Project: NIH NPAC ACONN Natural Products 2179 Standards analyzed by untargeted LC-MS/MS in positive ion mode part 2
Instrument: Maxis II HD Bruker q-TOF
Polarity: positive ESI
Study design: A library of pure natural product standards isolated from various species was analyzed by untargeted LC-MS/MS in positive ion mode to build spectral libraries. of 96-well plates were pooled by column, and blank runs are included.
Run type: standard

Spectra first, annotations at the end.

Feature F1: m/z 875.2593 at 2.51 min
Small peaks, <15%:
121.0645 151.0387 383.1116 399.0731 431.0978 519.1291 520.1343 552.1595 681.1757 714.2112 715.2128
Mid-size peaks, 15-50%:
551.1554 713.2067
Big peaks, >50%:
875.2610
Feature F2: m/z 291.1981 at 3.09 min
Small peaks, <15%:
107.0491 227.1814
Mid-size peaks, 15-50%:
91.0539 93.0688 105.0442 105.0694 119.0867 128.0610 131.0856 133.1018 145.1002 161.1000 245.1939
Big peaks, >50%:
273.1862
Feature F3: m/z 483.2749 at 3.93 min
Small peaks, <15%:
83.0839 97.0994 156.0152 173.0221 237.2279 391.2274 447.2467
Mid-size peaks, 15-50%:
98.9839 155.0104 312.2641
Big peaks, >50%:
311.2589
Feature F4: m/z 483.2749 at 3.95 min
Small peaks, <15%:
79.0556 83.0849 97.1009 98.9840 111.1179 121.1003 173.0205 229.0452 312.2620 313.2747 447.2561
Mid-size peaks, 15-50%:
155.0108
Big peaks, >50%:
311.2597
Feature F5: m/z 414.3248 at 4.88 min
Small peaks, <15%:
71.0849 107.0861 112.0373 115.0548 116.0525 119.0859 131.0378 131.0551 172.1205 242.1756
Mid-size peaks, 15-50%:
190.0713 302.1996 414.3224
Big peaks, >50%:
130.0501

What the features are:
F1 (875.2593): COC(=O)C1=COC(OC2OC(CO)C(O)C(O)C2O)C(=CCOC(=O)c2ccc(OC3OC(CO)C(O)C(O)C3O)c(OC)c2)C1CC(=O)OCCc1ccc(O)cc1 or a close isomer (C39H48O21, [M+Na]+).
Structure candidates for C39H48O21 [M+Na]+, most likely first: COC(=O)C1=COC(OC2OC(CO)C(O)C(O)C2O)C(=CCOC(=O)c2ccc(OC3OC(CO)C(O)C(O)C3O)c(OC)c2)C1CC(=O)OCCc1ccc(O)cc1 1.00; other 0.00
F2 (291.1981): Ion formula C18H27O3+; adduct and structure open.
Structure candidates, most likely first: CCCCCC1C(=O)C=CC1C=CC(O)CCCCC(=O)O as [M+H-H2O]+ 0.25; CCC(O)C=CC1=C(CCCCCCCC(=O)O)CCC1=O as [M+H-H2O]+ 0.11; CCC(O)C=CC1C=CC(=O)C1CCCCCCCC(=O)O as [M+H-H2O]+ 0.08; CCC=CC=C1C(=O)C=CC1CCCCCCCC(=O)O as [M+H]+ 0.06; CCC=CCC1=C(CCCCCCCC(=O)O)CC(O)C1=O as [M+H-H2O]+ 0.04; other 0.46
F3 (483.2749): Ion C22H44O9P+, likely [M+H]+ of C22H43O9P; structure open. Likely class: Glycerophospholipids.
F4 (483.2749): Ion C22H44O9P+, likely [M+H]+ of C22H43O9P; structure open. Likely class: Glycerophospholipids.
F5 (414.3248): Ion C23H44NO5+, likely [M+H]+ of C23H43NO5; structure open.
